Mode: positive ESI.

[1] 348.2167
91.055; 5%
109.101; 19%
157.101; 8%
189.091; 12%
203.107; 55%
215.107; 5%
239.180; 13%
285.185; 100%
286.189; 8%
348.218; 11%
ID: Likely formula C20H26O4 ([M+NH4]+, ion C20H30NO4+). Retention 5.2 min.
Possible structures for C20H26O4 [M+NH4]+ (probability): 0.36 CC(C(=O)O)c1ccc2c(c1)CCC1C(C)(C(=O)O)CCCC21C; 0.64 something else
Peak assignments: m/z 91.055 C7H7+; m/z 109.101 C8H13+; m/z 157.101 C12H13+ loss of C8H17NO4; m/z 189.091 C12H13O2+ loss of C8H17NO2; m/z 203.107 C13H15O2+ loss of C7H15NO2; m/z 215.107 C14H15O2+ loss of C6H15NO2; m/z 239.180 C18H23+ loss of C2H7NO4; m/z 285.185 C19H25O2+ loss of CH5NO2; m/z 348.218 C20H30NO4+ (precursor)

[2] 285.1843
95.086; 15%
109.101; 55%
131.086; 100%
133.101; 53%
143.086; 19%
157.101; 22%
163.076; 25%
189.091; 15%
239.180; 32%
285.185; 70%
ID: Composition C19H25O2+; not identified further. Retention 5.2 min.
Peak assignments: m/z 95.086 C7H11+ loss of C12H14O2; m/z 109.101 C8H13+ loss of C11H12O2; m/z 131.086 C10H11+ loss of C9H14O2; m/z 133.101 C10H13+ loss of C9H12O2; m/z 143.086 C11H11+ loss of C8H14O2; m/z 157.101 C12H13+ loss of C7H12O2; m/z 163.076 C10H11O2+ loss of C9H14; m/z 189.091 C12H13O2+ loss of C7H12; m/z 239.180 C18H23+ loss of CH2O2; m/z 285.185 C19H25O2+ (precursor)

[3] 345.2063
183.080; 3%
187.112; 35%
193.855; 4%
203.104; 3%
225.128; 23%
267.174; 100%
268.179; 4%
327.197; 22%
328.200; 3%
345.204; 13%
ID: Likely formula C21H28O4 ([M+H]+, ion C21H29O4+). Retention 5.2 min.
Possible structures for C21H28O4 [M+H]+ (probability): 0.14 COC(=O)C1(C)CCCC2(C)c3ccc(C(C)C)cc3C(=O)C(O)C12; 0.06 Methyl 15-hydroxy-7-oxodehydroabietate, COC(=O)C1(C)CCCC2(C)c3ccc(C(C)(C)O)cc3C(=O)CC12; 0.80 something else
Peak assignments: m/z 187.112 C13H15O+ loss of C8H14O3; m/z 225.128 C16H17O+ loss of C5H12O3; m/z 267.174 C19H23O+ loss of C2H6O3; m/z 327.197 C21H27O3+ loss of H2O; m/z 345.204 C21H29O4+ (precursor)

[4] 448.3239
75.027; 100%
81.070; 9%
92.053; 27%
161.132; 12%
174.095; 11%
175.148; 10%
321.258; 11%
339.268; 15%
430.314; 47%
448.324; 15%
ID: Level 3: related to the [M+H-H2O]+ ion of Met-CDCA, CSCCC(NC(=O)CCC(C)C1CCC2C3C(O)CC4CC(O)CCC4(C)C3CCC12C)C(=O)O, with -C2H2O2 (-58.0055 Da). That gives C27H46NO2S+. The formula is firmer than the structure. Retention 5.3 min.
Peak assignments: m/z 75.027 C3H7S+; m/z 81.070 C6H9+; m/z 92.053 C3H10NS+; m/z 161.132 C12H17+; m/z 174.095 C8H16NOS+; m/z 175.148 C13H19+; m/z 321.258 C24H33+ loss of C3H13NO2S; m/z 339.268 C24H35O+ loss of C3H11NOS; m/z 430.314 C27H44NOS+ loss of H2O; m/z 448.324 C27H46NO2S+ (precursor)

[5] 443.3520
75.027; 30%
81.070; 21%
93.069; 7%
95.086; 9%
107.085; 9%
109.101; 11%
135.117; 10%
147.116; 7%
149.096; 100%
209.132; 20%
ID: Likely formula C29H46O3 ([M+H]+, ion C29H47O3+). Retention 5.3 min.
Possible structures for C29H46O3 [M+H]+ (probability): 0.41 7-Oxocholesteryl acetate, CC(=O)OC1CCC2(C)C(=CC(=O)C3C2CCC2(C)C(C(C)CCCC(C)C)CCC32)C1; 0.07 4beta-methylzymosterol-4alpha-carboxylate, CC(C)=CCCC(C)C1CCC2C3=C(CCC21C)C1(C)CCC(O)C(C)(C(=O)O)C1CC3; 0.03 CC(=O)OC1CCC2(C)C3=C(CCC2C1(C)C)C1(C)CCC(C(C)CCC=O)C1(C)CC3; 0.49 something else
Peak assignments: m/z 81.070 C6H9+; m/z 93.069 C7H9+; m/z 95.086 C7H11+; m/z 107.085 C8H11+; m/z 109.101 C8H13+; m/z 135.117 C10H15+; m/z 147.116 C11H15+; m/z 149.096 C10H13O+; m/z 209.132 C16H17+

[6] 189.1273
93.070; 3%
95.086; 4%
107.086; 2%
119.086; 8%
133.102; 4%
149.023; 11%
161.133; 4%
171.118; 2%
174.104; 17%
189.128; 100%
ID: Composition C13H17O+; not identified further. Retention 5.3 min.
Peak assignments: m/z 93.070 C7H9+ loss of C6H8O; m/z 95.086 C7H11+ loss of C6H6O; m/z 107.086 C8H11+ loss of C5H6O; m/z 119.086 C9H11+ loss of C4H6O; m/z 133.102 C10H13+ loss of C3H4O; m/z 161.133 C12H17+ loss of CO; m/z 171.118 C13H15+ loss of H2O; m/z 174.104 C12H14O+•; m/z 189.128 C13H17O+ (precursor)

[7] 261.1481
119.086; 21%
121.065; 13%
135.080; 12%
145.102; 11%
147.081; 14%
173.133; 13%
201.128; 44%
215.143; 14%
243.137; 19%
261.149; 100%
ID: Composition C16H21O3+; not identified further. Retention 5.3 min.
Peak assignments: m/z 119.086 C9H11+ loss of C7H10O3; m/z 121.065 C8H9O+ loss of C8H12O2; m/z 135.080 C9H11O+ loss of C7H10O2; m/z 145.102 C11H13+ loss of C5H8O3; m/z 147.081 C10H11O+ loss of C6H10O2; m/z 173.133 C13H17+ loss of C3H4O3; m/z 201.128 C14H17O+ loss of C2H4O2; m/z 215.143 C15H19O+ loss of CH2O2; m/z 243.137 C16H19O2+ loss of H2O; m/z 261.149 C16H21O3+ (precursor)

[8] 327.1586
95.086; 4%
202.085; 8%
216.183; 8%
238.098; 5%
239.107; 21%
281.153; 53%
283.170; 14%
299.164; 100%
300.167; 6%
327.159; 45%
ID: Composition C20H23O4+; not identified further. Retention 5.4 min.
Peak assignments: m/z 95.086 C7H11+; m/z 239.107 C16H15O2+ loss of C4H8O2; m/z 281.153 C19H21O2+ loss of CH2O2; m/z 283.170 C19H23O2+ loss of CO2; m/z 299.164 C19H23O3+ loss of CO; m/z 327.159 C20H23O4+ (precursor)

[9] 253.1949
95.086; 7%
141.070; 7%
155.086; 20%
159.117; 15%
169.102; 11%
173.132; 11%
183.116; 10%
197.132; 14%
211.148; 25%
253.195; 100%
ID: Composition C19H25+; not identified further. Retention 5.4 min.
Peak assignments: m/z 95.086 C7H11+ loss of C12H14; m/z 141.070 C11H9+ loss of C8H16; m/z 155.086 C12H11+ loss of C7H14; m/z 159.117 C12H15+ loss of C7H10; m/z 169.102 C13H13+ loss of C6H12; m/z 173.132 C13H17+ loss of C6H8; m/z 183.116 C14H15+ loss of C5H10; m/z 197.132 C15H17+ loss of C4H8; m/z 211.148 C16H19+ loss of C3H6; m/z 253.195 C19H25+ (precursor)

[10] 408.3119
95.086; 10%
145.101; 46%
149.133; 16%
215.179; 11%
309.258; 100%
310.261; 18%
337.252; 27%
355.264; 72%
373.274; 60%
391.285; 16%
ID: Formula C24H38O4, ion [M+NH4]+. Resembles 12-Ketolithocholic acid (CC(CCC(=O)O)C1CCC2C3CCC4CC(O)CCC4(C)C3CC(=O)C12C) but not peak for peak; possibly an isomer. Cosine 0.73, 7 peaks. Retention 5.4 min.
Peak assignments: m/z 309.258 C23H33+ loss of CH9NO4; m/z 337.252 C24H33O+ loss of H9NO3; m/z 355.264 C24H35O2+ loss of 2 H2O + NH3; m/z 373.274 C24H37O3+ loss of H2O + NH3; m/z 391.285 C24H39O4+ loss of NH3

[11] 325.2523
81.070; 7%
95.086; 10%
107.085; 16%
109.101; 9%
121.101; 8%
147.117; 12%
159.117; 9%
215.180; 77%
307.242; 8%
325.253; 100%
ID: Composition C23H33O+; not identified further. Retention 5.4 min.
Peak assignments: m/z 81.070 C6H9+; m/z 95.086 C7H11+; m/z 107.085 C8H11+; m/z 109.101 C8H13+; m/z 121.101 C9H13+; m/z 147.117 C11H15+ loss of C12H18O; m/z 159.117 C12H15+ loss of C11H18O; m/z 215.180 C16H23+ loss of C7H10O; m/z 307.242 C23H31+ loss of H2O; m/z 325.253 C23H33O+ (precursor)

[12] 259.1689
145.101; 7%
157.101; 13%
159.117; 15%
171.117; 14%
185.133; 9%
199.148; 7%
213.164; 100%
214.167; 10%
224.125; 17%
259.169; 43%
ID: Composition C17H23O2+; not identified further. Retention 5.4 min.
Possible structures for C17H22O2 [M+H]+ (probability): 0.10 C=C1CCC2C(OC(=O)C23CC3C)C2C(=C)CCC12; 0.90 something else
Peak assignments: m/z 145.101 C11H13+ loss of C6H10O2; m/z 157.101 C12H13+ loss of C5H10O2; m/z 159.117 C12H15+ loss of C5H8O2; m/z 171.117 C13H15+ loss of C4H8O2; m/z 185.133 C14H17+ loss of C3H6O2; m/z 199.148 C15H19+ loss of C2H4O2; m/z 213.164 C16H21+ loss of CH2O2; m/z 259.169 C17H23O2+ (precursor)

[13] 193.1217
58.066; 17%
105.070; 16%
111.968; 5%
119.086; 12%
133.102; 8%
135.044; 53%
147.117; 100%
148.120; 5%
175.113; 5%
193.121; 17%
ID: Composition C12H17O2+; not identified further. Retention 5.4 min.
Peak assignments: m/z 105.070 C8H9+ loss of C4H8O2; m/z 119.086 C9H11+ loss of C3H6O2; m/z 133.102 C10H13+ loss of C2H4O2; m/z 135.044 C8H7O2+ loss of C4H10; m/z 147.117 C11H15+ loss of CH2O2; m/z 175.113 C12H15O+ loss of H2O; m/z 193.121 C12H17O2+ (precursor)

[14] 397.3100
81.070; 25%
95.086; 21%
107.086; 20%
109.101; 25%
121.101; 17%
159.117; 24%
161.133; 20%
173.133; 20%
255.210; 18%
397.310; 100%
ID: Composition C27H41O2+; not identified further. Retention 5.4 min.
Possible structures (probability): 0.22 3beta,7alpha-Dihydroxy-5-cholestenoate, CC(CCCC(C)C1CCC2C3C(O)C=C4CC(O)CCC4(C)C3CCC12C)C(=O)O as [M+H-2H2O]+; 0.04 CC(CCCC(C)C1CCC2C3C=CC4=CC(O)CCC4(C)C3CCC12C)C(=O)O as [M+H-H2O]+; 0.04 3beta,4beta-dihydroxycholest-5-en-26-oate, CC(CCCC(C)C1CCC2C3CC=C4C(O)C(O)CCC4(C)C3CCC12C)C(=O)O as [M+H-2H2O]+; 0.70 something else
Peak assignments: m/z 81.070 C6H9+; m/z 95.086 C7H11+; m/z 107.086 C8H11+; m/z 109.101 C8H13+; m/z 121.101 C9H13+; m/z 159.117 C12H15+; m/z 161.133 C12H17+; m/z 173.133 C13H17+; m/z 255.210 C19H27+ loss of C8H14O2; m/z 397.310 C27H41O2+ (precursor)

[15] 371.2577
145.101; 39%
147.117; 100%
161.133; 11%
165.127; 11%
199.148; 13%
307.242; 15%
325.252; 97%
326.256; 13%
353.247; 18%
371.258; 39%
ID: Composition C24H35O3+; not identified further. Class: Steroids and steroid derivatives. Retention 5.5 min.
Peak assignments: m/z 145.101 C11H13+; m/z 147.117 C11H15+; m/z 161.133 C12H17+; m/z 165.127 C11H17O+; m/z 199.148 C15H19+ loss of C9H16O3; m/z 307.242 C23H31+ loss of CH2O2 + H2O; m/z 325.252 C23H33O+ loss of CH2O2; m/z 353.247 C24H33O2+ loss of H2O; m/z 371.258 C24H35O3+ (precursor)

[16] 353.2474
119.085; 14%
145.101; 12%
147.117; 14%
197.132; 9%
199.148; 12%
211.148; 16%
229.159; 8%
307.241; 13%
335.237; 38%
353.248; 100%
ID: Composition C24H33O2+; not identified further. Retention 5.5 min.
Peak assignments: m/z 119.085 C9H11+; m/z 145.101 C11H13+; m/z 147.117 C11H15+; m/z 197.132 C15H17+ loss of C9H16O2; m/z 199.148 C15H19+ loss of C9H14O2; m/z 211.148 C16H19+ loss of C8H14O2; m/z 229.159 C16H21O+ loss of C8H12O; m/z 307.241 C23H31+ loss of CH2O2; m/z 335.237 C24H31O+ loss of H2O; m/z 353.248 C24H33O2+ (precursor)

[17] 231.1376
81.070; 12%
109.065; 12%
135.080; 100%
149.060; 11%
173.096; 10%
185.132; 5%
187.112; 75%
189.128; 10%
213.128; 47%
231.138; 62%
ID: Composition C15H19O2+; not identified further. Retention 5.5 min.
Peak assignments: m/z 81.070 C6H9+ loss of C9H10O2; m/z 109.065 C7H9O+ loss of C8H10O; m/z 135.080 C9H11O+ loss of C6H8O; m/z 149.060 C9H9O2+ loss of C6H10; m/z 173.096 C12H13O+ loss of C3H6O; m/z 185.132 C14H17+ loss of CH2O2; m/z 187.112 C13H15O+ loss of C2H4O; m/z 189.128 C13H17O+ loss of C2H2O; m/z 213.128 C15H17O+ loss of H2O; m/z 231.138 C15H19O2+ (precursor)

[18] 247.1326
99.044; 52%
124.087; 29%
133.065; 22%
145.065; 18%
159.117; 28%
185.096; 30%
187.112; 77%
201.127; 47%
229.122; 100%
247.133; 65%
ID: Composition C15H19O3+; not identified further. Retention 5.6 min.
Peak assignments: m/z 99.044 C5H7O2+ loss of C10H12O; m/z 133.065 C9H9O+ loss of C6H10O2; m/z 145.065 C10H9O+ loss of C5H10O2; m/z 159.117 C12H15+ loss of C3H4O3; m/z 185.096 C13H13O+ loss of C2H6O2; m/z 187.112 C13H15O+ loss of C2H4O2; m/z 201.127 C14H17O+ loss of CH2O2; m/z 229.122 C15H17O2+ loss of H2O; m/z 247.133 C15H19O3+ (precursor)

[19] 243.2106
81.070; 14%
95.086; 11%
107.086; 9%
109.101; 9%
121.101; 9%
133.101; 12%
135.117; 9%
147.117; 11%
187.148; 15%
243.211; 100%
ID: Composition C18H27+; not identified further. Retention 5.7 min.
Peak assignments: m/z 81.070 C6H9+ loss of C12H18; m/z 95.086 C7H11+ loss of C11H16; m/z 107.086 C8H11+ loss of C10H16; m/z 109.101 C8H13+ loss of C10H14; m/z 121.101 C9H13+ loss of C9H14; m/z 133.101 C10H13+ loss of C8H14; m/z 135.117 C10H15+ loss of C8H12; m/z 147.117 C11H15+ loss of C7H12; m/z 187.148 C14H19+ loss of C4H8; m/z 243.211 C18H27+ (precursor)

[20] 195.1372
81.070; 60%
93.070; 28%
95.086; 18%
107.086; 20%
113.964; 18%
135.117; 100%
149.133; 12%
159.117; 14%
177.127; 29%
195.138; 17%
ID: Composition C12H19O2+; not identified further. Retention 5.7 min.
Peak assignments: m/z 81.070 C6H9+ loss of C6H10O2; m/z 93.070 C7H9+ loss of C5H10O2; m/z 95.086 C7H11+ loss of C5H8O2; m/z 107.086 C8H11+ loss of C4H8O2; m/z 135.117 C10H15+ loss of C2H4O2; m/z 149.133 C11H17+ loss of CH2O2; m/z 159.117 C12H15+ loss of 2 H2O; m/z 177.127 C12H17O+ loss of H2O; m/z 195.138 C12H19O2+ (precursor)

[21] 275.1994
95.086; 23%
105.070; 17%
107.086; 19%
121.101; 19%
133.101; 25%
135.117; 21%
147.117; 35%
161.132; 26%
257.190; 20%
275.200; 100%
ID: Composition C18H27O2+; not identified further. Class: Fatty Acyls. Retention 5.7 min.
Peak assignments: m/z 95.086 C7H11+ loss of C11H16O2; m/z 105.070 C8H9+ loss of C10H18O2; m/z 107.086 C8H11+ loss of C10H16O2; m/z 121.101 C9H13+ loss of C9H14O2; m/z 133.101 C10H13+ loss of C8H14O2; m/z 135.117 C10H15+ loss of C8H12O2; m/z 147.117 C11H15+ loss of C7H12O2; m/z 161.132 C12H17+ loss of C6H10O2; m/z 257.190 C18H25O+ loss of H2O; m/z 275.200 C18H27O2+ (precursor)

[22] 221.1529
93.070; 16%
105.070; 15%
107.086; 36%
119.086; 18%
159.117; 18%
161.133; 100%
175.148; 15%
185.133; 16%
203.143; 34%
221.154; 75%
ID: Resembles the [M+H-H2O]+ spectrum of Walleminone (C=C1CC(O)C(O)C(C)C(=O)CC2C1CC2(C)C, m/z 235.1693); the precursor differs by -CH2. Ion formula C14H21O2+. The scaffold is a hypothesis. Retention 5.7 min.
Peak assignments: m/z 93.070 C7H9+ loss of C7H12O2; m/z 105.070 C8H9+ loss of C6H12O2; m/z 107.086 C8H11+ loss of C6H10O2; m/z 119.086 C9H11+ loss of C5H10O2; m/z 159.117 C12H15+ loss of C2H6O2; m/z 161.133 C12H17+ loss of C2H4O2; m/z 175.148 C13H19+ loss of CH2O2; m/z 185.133 C14H17+ loss of 2 H2O; m/z 203.143 C14H19O+ loss of H2O; m/z 221.154 C14H21O2+ (precursor)

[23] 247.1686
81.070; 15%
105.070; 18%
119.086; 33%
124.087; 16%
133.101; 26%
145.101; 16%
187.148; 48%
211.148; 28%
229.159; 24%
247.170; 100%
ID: Composition C16H23O2+; not identified further. Retention 5.8 min.
Peak assignments: m/z 81.070 C6H9+ loss of C10H14O2; m/z 105.070 C8H9+ loss of C8H14O2; m/z 119.086 C9H11+ loss of C7H12O2; m/z 133.101 C10H13+ loss of C6H10O2; m/z 145.101 C11H13+ loss of C5H10O2; m/z 187.148 C14H19+ loss of C2H4O2; m/z 211.148 C16H19+ loss of 2 H2O; m/z 229.159 C16H21O+ loss of H2O; m/z 247.170 C16H23O2+ (precursor)

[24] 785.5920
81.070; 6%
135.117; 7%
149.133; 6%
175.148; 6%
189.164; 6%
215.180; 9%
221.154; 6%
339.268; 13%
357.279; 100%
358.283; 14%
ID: Composition C48H81O8+; not identified further. Class: Steroids and steroid derivatives. Retention 5.8 min.
Possible structures for C24H40O4 [2M+H]+ (probability): 0.30 Deoxycholic acid, CC(CCC(=O)O)C1CCC2C3CCC4CC(O)CCC4(C)C3CC(O)C12C; 0.13 ChenoDeoxyCholic acid, CC(CCC(=O)O)C1CCC2C3C(O)CC4CC(O)CCC4(C)C3CCC12C; 0.05 Hyodeoxycholic acid, CC(CCC(=O)O)C1CCC2C3CC(O)C4CC(O)CCC4(C)C3CCC12C; 0.04 CC(CCC(=O)O)C1CCC2C3CCC4CC(O)CCC4(C)C3C(O)CC12C; 0.03 1beta,3alpha-Dihydroxy-5beta-cholan-24-oic Acid, CC(CCC(=O)O)C1CCC2C3CCC4CC(O)CC(O)C4(C)C3CCC12C; 0.45 something else
Peak assignments: m/z 81.070 C6H9+; m/z 135.117 C10H15+; m/z 149.133 C11H17+; m/z 175.148 C13H19+; m/z 189.164 C14H21+; m/z 215.180 C16H23+; m/z 221.154 C14H21O2+; m/z 339.268 C24H35O+; m/z 357.279 C24H37O2+

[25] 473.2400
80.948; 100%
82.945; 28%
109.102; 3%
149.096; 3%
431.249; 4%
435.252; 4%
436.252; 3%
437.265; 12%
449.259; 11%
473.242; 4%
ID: Unassigned. Retention 5.8 min.

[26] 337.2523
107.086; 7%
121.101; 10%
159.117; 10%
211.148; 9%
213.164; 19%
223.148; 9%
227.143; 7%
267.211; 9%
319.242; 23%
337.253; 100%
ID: Composition C24H33O+; not identified further. Retention 5.8 min.
Peak assignments: m/z 107.086 C8H11+; m/z 121.101 C9H13+; m/z 159.117 C12H15+ loss of C12H18O; m/z 211.148 C16H19+ loss of C8H14O; m/z 213.164 C16H21+ loss of C8H12O; m/z 223.148 C17H19+ loss of C7H14O; m/z 227.143 C16H19O+ loss of C8H14; m/z 267.211 C20H27+ loss of C4H6O; m/z 319.242 C24H31+ loss of H2O; m/z 337.253 C24H33O+ (precursor)

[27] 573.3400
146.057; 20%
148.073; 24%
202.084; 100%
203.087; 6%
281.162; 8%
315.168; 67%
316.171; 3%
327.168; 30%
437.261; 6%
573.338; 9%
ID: No confident match or formula. Retention 5.8 min.

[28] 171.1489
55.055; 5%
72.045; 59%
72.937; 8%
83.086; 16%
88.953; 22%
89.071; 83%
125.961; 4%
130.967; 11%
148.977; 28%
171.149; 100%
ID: Composition C9H19N2O+; not identified further. Retention 5.8 min.
Possible structures for C9H18N2O [M+H]+ (probability): 0.37 3-Cyclohexyl-1,1-dimethylurea, CN(C)C(=O)NC1CCCCC1; 0.63 something else
Peak assignments: m/z 55.055 C4H7+ loss of C5H12N2O; m/z 72.045 C3H6NO+ loss of C6H13N; m/z 83.086 C6H11+ loss of C3H8N2O; m/z 89.071 C3H9N2O+ loss of C6H10; m/z 171.149 C9H19N2O+ (precursor)

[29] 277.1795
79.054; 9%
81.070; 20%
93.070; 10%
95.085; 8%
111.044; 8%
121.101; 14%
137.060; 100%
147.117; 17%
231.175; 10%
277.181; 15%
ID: Composition C17H25O3+; not identified further. Retention 5.8 min.
Peak assignments: m/z 79.054 C6H7+ loss of C11H18O3; m/z 81.070 C6H9+ loss of C11H16O3; m/z 93.070 C7H9+ loss of C10H16O3; m/z 95.085 C7H11+ loss of C10H14O3; m/z 111.044 C6H7O2+ loss of C11H18O; m/z 121.101 C9H13+ loss of C8H12O3; m/z 137.060 C8H9O2+ loss of C9H16O; m/z 147.117 C11H15+ loss of C6H10O3; m/z 231.175 C16H23O+ loss of CH2O2; m/z 277.181 C17H25O3+ (precursor)

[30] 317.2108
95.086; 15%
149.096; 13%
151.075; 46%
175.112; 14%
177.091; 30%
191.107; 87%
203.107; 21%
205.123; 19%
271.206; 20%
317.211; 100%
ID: Composition C20H29O3+; not identified further. Retention 5.9 min.
Peak assignments: m/z 95.086 C7H11+; m/z 149.096 C10H13O+ loss of C10H16O2; m/z 151.075 C9H11O2+ loss of C11H18O; m/z 175.112 C12H15O+ loss of C8H14O2; m/z 177.091 C11H13O2+ loss of C9H16O; m/z 191.107 C12H15O2+ loss of C8H14O; m/z 203.107 C13H15O2+ loss of C7H14O; m/z 205.123 C13H17O2+ loss of C7H12O; m/z 271.206 C19H27O+ loss of CH2O2; m/z 317.211 C20H29O3+ (precursor)

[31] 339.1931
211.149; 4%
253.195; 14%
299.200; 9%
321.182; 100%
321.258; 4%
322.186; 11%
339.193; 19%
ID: Likely formula C20H28O3 ([M+Na]+, ion C20H28NaO3+). Retention 5.9 min.
Possible structures for C20H28O3 [M+Na]+ (probability): 0.47 CC(C)(O)c1ccc2c(c1)CCC1C(C)(C(=O)O)CCCC21C; 0.10 CC(C)c1ccc2c(c1)C(O)CC1C(C)(C(=O)O)CCCC21C; 0.43 something else
Peak assignments: m/z 211.149 C16H19+ loss of C4H9NaO3; m/z 253.195 C19H25+ loss of CH3NaO3; m/z 299.200 C20H27O2+ loss of HNaO; m/z 321.182 C20H26NaO2+ loss of H2O; m/z 339.193 C20H28NaO3+ (precursor)

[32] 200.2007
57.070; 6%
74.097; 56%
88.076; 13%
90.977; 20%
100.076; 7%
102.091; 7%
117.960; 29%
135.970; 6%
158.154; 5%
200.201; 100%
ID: Likely formula C12H25NO ([M+H]+, ion C12H26NO+). Retention 6.0 min.
Possible structures for C12H25NO [M+H]+ (probability): 0.34 N,N-diethyloctanamide, CCCCCCCC(=O)N(CC)CC; 0.08 N-methyl-N-propyloctanamide, CCCCCCCC(=O)N(C)CCC; 0.03 Dodecanamide, CCCCCCCCCCCC(N)=O; 0.55 something else
Peak assignments: m/z 57.070 C4H9+ loss of C8H17NO; m/z 74.097 C4H12N+ loss of C8H14O; m/z 88.076 C4H10NO+ loss of C8H16; m/z 100.076 C5H10NO+ loss of C7H16; m/z 102.091 C5H12NO+ loss of C7H14; m/z 158.154 C9H20NO+ loss of C3H6; m/z 200.201 C12H26NO+ (precursor)

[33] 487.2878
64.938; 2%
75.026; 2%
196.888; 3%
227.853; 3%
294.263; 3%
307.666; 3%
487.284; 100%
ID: Not annotated. Retention 6.0 min.

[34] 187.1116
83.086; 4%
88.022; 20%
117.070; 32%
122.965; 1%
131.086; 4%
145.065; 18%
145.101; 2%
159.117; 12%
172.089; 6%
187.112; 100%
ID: Composition C13H15O+; not identified further. Retention 6.1 min.
Peak assignments: m/z 83.086 C6H11+ loss of C7H4O; m/z 117.070 C9H9+ loss of C4H6O; m/z 131.086 C10H11+ loss of C3H4O; m/z 145.065 C10H9O+ loss of C3H6; m/z 145.101 C11H13+ loss of C2H2O; m/z 159.117 C12H15+ loss of CO; m/z 172.089 C12H12O+•; m/z 187.112 C13H15O+ (precursor)

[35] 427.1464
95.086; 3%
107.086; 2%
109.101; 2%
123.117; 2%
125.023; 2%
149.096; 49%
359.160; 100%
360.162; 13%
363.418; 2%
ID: Unknown. Retention 6.1 min.

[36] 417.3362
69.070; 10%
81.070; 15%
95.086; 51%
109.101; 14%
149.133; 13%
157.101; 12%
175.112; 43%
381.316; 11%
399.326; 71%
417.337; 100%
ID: Composition C27H45O3+; not identified further. Retention 6.2 min.
Peak assignments: m/z 69.070 C5H9+; m/z 81.070 C6H9+; m/z 95.086 C7H11+; m/z 109.101 C8H13+; m/z 149.133 C11H17+; m/z 157.101 C12H13+; m/z 175.112 C12H15O+; m/z 381.316 C27H41O+ loss of 2 H2O; m/z 399.326 C27H43O2+ loss of H2O; m/z 417.337 C27H45O3+ (precursor)

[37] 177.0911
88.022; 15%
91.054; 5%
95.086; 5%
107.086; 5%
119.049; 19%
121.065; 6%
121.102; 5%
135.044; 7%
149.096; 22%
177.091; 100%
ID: Composition C11H13O2+; not identified further. Retention 6.2 min.
Peak assignments: m/z 91.054 C7H7+ loss of C4H6O2; m/z 95.086 C7H11+ loss of C4H2O2; m/z 107.086 C8H11+ loss of C3H2O2; m/z 119.049 C8H7O+ loss of C3H6O; m/z 121.065 C8H9O+ loss of C3H4O; m/z 121.102 C9H13+ loss of C2O2; m/z 135.044 C8H7O2+ loss of C3H6; m/z 149.096 C10H13O+ loss of CO; m/z 177.091 C11H13O2+ (precursor)

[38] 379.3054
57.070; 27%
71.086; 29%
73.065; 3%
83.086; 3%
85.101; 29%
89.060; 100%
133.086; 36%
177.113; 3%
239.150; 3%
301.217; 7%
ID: Composition C20H43O6+; not identified further. Retention 6.3 min.
Peak assignments: m/z 57.070 C4H9+; m/z 71.086 C5H11+; m/z 85.101 C6H13+; m/z 89.060 C4H9O2+; m/z 133.086 C6H13O3+

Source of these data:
Sample origin: Rattus norvegicus
Mass spectrometer: Q Exactive
Preparation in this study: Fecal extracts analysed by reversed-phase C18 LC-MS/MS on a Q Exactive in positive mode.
Material: feces
Setting: chronic disruption of rhythms
Treatment: prebiotic diet
Project: ONR Primary - Rat - fecal
